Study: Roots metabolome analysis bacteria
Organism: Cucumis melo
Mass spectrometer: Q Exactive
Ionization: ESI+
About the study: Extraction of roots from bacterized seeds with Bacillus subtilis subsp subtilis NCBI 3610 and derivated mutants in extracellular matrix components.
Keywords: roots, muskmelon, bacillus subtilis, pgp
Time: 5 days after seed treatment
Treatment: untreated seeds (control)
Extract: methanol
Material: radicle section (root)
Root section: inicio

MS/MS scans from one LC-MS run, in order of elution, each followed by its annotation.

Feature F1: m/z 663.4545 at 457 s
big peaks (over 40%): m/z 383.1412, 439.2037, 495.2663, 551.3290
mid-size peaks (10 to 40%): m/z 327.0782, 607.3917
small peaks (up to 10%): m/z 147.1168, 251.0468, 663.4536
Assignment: [M+H]+, C42H63O4P, CC(C)(C)c1ccc(OP(=O)(Oc2ccc(C(C)(C)C)cc2C(C)(C)C)Oc2ccc(C(C)(C)C)cc2C(C)(C)C)c(C(C)(C)C)c1, Tris(2,4-di-tert-butylphenyl)phosphate [level 2].
Annotated peaks: m/z 663.4536 C42H64O4P+ (precursor) | m/z 607.3917 C38H56O4P+ (loss of C4H8) | m/z 551.3290 C34H48O4P+ | m/z 495.2663 C30H40O4P+ | m/z 439.2037 C26H32O4P+ | m/z 383.1412 C22H24O4P+

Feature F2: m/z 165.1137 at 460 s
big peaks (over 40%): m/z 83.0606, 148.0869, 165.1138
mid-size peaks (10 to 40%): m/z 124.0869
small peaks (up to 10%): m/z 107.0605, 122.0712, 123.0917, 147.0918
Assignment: The ion is C8H13N4+.
Annotated peaks: m/z 165.1138 C8H13N4+ (precursor) | m/z 148.0869 C8H10N3+ (loss of NH3) | m/z 124.0869 C6H10N3+ (loss of C2H3N) | m/z 123.0917 C7H11N2+ (loss of CH2N2) | m/z 107.0605 C6H7N2+ (loss of C2H6N2) | m/z 83.0606 C4H7N2+ (loss of C4H6N2)

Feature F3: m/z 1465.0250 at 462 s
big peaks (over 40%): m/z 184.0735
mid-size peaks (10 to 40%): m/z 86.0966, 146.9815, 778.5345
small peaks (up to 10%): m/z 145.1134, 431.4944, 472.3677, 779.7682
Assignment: Not annotated.

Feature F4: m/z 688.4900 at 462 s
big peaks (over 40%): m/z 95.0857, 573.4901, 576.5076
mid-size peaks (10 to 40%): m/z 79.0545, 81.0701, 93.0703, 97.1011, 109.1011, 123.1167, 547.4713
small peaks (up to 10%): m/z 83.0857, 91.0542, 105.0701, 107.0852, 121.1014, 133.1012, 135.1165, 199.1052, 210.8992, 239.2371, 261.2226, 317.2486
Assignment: The ion is C37H71NO8P+. Class: Glycerophospholipids.
Annotated peaks: m/z 547.4713 C35H63O4+ | m/z 317.2486 C21H33O2+ | m/z 261.2226 C18H29O+ | m/z 239.2371 C16H31O+ | m/z 135.1165 C10H15+ | m/z 133.1012 C10H13+ | m/z 123.1167 C9H15+ | m/z 121.1014 C9H13+ | m/z 109.1011 C8H13+ | m/z 107.0852 C8H11+ | m/z 105.0701 C8H9+ | m/z 97.1011 C7H13+ | m/z 95.0857 C7H11+ | m/z 93.0703 C7H9+ | m/z 91.0542 C7H7+ | m/z 83.0857 C6H11+ | m/z 81.0701 C6H9+ | m/z 79.0545 C6H7+

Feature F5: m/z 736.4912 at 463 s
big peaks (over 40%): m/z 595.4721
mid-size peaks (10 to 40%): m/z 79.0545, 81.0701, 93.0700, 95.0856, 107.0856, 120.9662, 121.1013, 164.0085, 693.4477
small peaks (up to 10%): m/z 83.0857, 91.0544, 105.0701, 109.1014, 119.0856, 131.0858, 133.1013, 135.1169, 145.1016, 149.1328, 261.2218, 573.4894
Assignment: The ion is C41H71NO8P+.
Annotated peaks: m/z 693.4477 C39H66O8P+ (loss of C2H5N) | m/z 595.4721 C39H63O4+ | m/z 573.4894 C37H65O4+ | m/z 135.1169 C10H15+ | m/z 133.1013 C10H13+ | m/z 131.0858 C10H11+ | m/z 121.1013 C9H13+ | m/z 119.0856 C9H11+ | m/z 109.1014 C8H13+ | m/z 107.0856 C8H11+ | m/z 105.0701 C8H9+ | m/z 95.0856 C7H11+ | m/z 93.0700 C7H9+ | m/z 91.0544 C7H7+ | m/z 83.0857 C6H11+ | m/z 81.0701 C6H9+ | m/z 79.0545 C6H7+

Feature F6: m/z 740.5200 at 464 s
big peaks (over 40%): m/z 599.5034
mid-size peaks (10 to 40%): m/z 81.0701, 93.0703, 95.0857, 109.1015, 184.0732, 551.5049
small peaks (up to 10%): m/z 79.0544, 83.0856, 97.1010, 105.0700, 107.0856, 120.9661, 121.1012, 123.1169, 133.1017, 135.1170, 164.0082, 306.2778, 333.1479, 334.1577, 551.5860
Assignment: Precursor ion composition C41H75NO8P+; no structure assigned.
Annotated peaks: m/z 599.5034 C39H67O4+ | m/z 551.5049 C35H67O4+ | m/z 184.0732 C5H15NO4P+ | m/z 123.1169 C9H15+ | m/z 109.1015 C8H13+ | m/z 107.0856 C8H11+ | m/z 95.0857 C7H11+ | m/z 93.0703 C7H9+ | m/z 83.0856 C6H11+ | m/z 81.0701 C6H9+
